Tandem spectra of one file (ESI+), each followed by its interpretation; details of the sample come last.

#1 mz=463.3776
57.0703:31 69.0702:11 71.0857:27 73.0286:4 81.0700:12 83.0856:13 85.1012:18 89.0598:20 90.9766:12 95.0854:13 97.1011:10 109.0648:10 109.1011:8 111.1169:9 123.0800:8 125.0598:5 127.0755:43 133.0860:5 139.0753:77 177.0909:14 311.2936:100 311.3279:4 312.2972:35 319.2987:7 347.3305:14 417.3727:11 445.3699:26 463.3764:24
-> Tentative composition C29H51O4+. Retention time: 538 s.
Assigned peaks: m/z 463.3764 C29H51O4+ precursor | m/z 417.3727 C28H49O2+ loss of CH2O2 | m/z 347.3305 C24H43O+ | m/z 319.2987 C22H39O+ | m/z 311.2936 C20H39O2+ | m/z 177.0909 C11H13O2+ | m/z 139.0753 C8H11O2+ | m/z 127.0755 C7H11O2+ | m/z 125.0598 C7H9O2+ | m/z 123.0800 C8H11O+ | m/z 111.1169 C8H15+ | m/z 109.1011 C8H13+ | m/z 109.0648 C7H9O+ | m/z 97.1011 C7H13+ | m/z 95.0854 C7H11+ | m/z 85.1012 C6H13+ | m/z 83.0856 C6H11+ | m/z 81.0700 C6H9+ | m/z 73.0286 C3H5O2+ | m/z 71.0857 C5H11+ | m/z 69.0702 C5H9+ | m/z 57.0703 C4H9+

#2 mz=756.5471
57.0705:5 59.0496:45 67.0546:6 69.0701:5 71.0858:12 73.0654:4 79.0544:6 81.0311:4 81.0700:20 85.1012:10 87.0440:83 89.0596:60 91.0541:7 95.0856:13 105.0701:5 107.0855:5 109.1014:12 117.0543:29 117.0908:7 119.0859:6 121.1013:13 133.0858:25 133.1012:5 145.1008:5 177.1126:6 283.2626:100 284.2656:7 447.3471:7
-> Likely formula C38H74O13 ([M+NH4]+, ion C38H78NO13+). Retention time: 499 s.
Structure candidates for C38H74O13 [M+NH4]+, most likely first: CCCCCCCCCCCCCCCC(=O)OCCOCCOCCOCCOCCOCCOCCOCCOCCOCCC(=O)OC 43% | CCCCCCCCCCCCCCCC(=O)OCCOCCOCCOCCOCCOCCOCCOCCOCCOCCOC(C)=O 12% | none of these 45%
Assigned peaks: m/z 283.2626 C18H35O2+ | m/z 177.1126 C8H17O4+ | m/z 145.1008 C11H13+ | m/z 121.1013 C9H13+ | m/z 119.0859 C9H11+ | m/z 117.0908 C6H13O2+ | m/z 117.0543 C5H9O3+ | m/z 109.1014 C8H13+ | m/z 107.0855 C8H11+ | m/z 105.0701 C8H9+ | m/z 95.0856 C7H11+ | m/z 91.0541 C7H7+ | m/z 89.0596 C4H9O2+ | m/z 87.0440 C4H7O2+ | m/z 85.1012 C6H13+ | m/z 81.0700 C6H9+ | m/z 79.0544 C6H7+ | m/z 73.0654 C4H9O+ | m/z 71.0858 C5H11+ | m/z 69.0701 C5H9+ | m/z 67.0546 C5H7+ | m/z 59.0496 C3H7O+ | m/z 57.0705 C4H9+

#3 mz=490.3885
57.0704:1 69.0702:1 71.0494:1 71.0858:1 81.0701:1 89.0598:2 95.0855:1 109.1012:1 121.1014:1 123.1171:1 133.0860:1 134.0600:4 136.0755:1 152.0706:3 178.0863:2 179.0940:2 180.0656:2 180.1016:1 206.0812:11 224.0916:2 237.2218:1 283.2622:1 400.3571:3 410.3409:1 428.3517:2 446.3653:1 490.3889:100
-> Composition C30H52NO4+; not identified further. Retention time: 470 s.
Assigned peaks: m/z 490.3889 C30H52NO4+ precursor | m/z 428.3517 C28H46NO2+ loss of C2H6O2 | m/z 410.3409 C28H44NO+ loss of C2H8O3 | m/z 400.3571 C27H46NO+ loss of C3H6O3 | m/z 283.2622 C18H35O2+ | m/z 237.2218 C16H29O+ | m/z 224.0916 C11H14NO4+ | m/z 206.0812 C11H12NO3+ | m/z 180.1016 C10H14NO2+ | m/z 180.0656 C9H10NO3+ | m/z 179.0940 C10H13NO2+• | m/z 178.0863 C10H12NO2+ | m/z 152.0706 C8H10NO2+ | m/z 136.0755 C8H10NO+ | m/z 134.0600 C8H8NO+ | m/z 123.1171 C9H15+ | m/z 121.1014 C9H13+ | m/z 109.1012 C8H13+ | m/z 95.0855 C7H11+ | m/z 81.0701 C6H9+ | m/z 71.0858 C5H11+ | m/z 71.0494 C4H7O+ | m/z 69.0702 C5H9+ | m/z 57.0704 C4H9+

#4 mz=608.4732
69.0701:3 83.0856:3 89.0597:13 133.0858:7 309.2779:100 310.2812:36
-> Likely formula C32H62O9 ([M+NH4]+, ion C32H66NO9+). Likely class: Fatty Acyls. Retention time: 485 s.
Structure candidates for C32H62O9 [M+NH4]+, most likely first: CCCCCCCCC=CCCCCCCCC(=O)OCCOCCOCCOCCOCCOCCOCCO (in silico) 17% | none of these 83%
Assigned peaks: m/z 309.2779 C20H37O2+

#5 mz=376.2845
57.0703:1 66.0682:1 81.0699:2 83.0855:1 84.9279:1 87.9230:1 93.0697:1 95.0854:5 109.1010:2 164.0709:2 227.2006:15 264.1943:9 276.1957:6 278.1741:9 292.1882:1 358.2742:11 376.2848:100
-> Composition C23H38NO3+; not identified further. Retention time: 498 s.
Assigned peaks: m/z 376.2848 C23H38NO3+ precursor | m/z 358.2742 C23H36NO2+ loss of H2O | m/z 278.1741 C16H24NO3+ loss of C7H14 | m/z 276.1957 C17H26NO2+ | m/z 227.2006 C14H27O2+ | m/z 164.0709 C9H10NO2+ | m/z 109.1010 C8H13+ | m/z 95.0854 C7H11+ | m/z 93.0697 C7H9+ | m/z 83.0855 C6H11+ | m/z 81.0699 C6H9+ | m/z 57.0703 C4H9+

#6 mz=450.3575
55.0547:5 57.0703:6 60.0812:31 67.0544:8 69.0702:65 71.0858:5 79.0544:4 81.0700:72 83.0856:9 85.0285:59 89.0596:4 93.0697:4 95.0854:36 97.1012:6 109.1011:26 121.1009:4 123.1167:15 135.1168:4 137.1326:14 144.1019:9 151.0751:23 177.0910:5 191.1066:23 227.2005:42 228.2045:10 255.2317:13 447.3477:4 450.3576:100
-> Composition C27H48NO4+; not identified further. Retention time: 432 s.
Assigned peaks: m/z 450.3576 C27H48NO4+ precursor | m/z 255.2317 C16H31O2+ | m/z 227.2005 C14H27O2+ | m/z 191.1066 C12H15O2+ | m/z 177.0910 C11H13O2+ | m/z 151.0751 C9H11O2+ | m/z 144.1019 C7H14NO2+ | m/z 137.1326 C10H17+ | m/z 135.1168 C10H15+ | m/z 123.1167 C9H15+ | m/z 121.1009 C9H13+ | m/z 109.1011 C8H13+ | m/z 97.1012 C7H13+ | m/z 95.0854 C7H11+ | m/z 93.0697 C7H9+ | m/z 85.0285 C4H5O2+ | m/z 83.0856 C6H11+ | m/z 81.0700 C6H9+ | m/z 79.0544 C6H7+ | m/z 71.0858 C5H11+ | m/z 69.0702 C5H9+ | m/z 67.0544 C5H7+ | m/z 60.0812 C3H10N+ | m/z 57.0703 C4H9+ | m/z 55.0547 C4H7+

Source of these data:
Source: Homo sapiens
MS platform: Q Exactive
Study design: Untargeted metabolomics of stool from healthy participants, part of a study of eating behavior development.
Extract: ethanol-water (9:1)
Material: stool
Method: C18 RP-UHPLC, Q Exactive, positive mode
Clinical group: healthy
Title: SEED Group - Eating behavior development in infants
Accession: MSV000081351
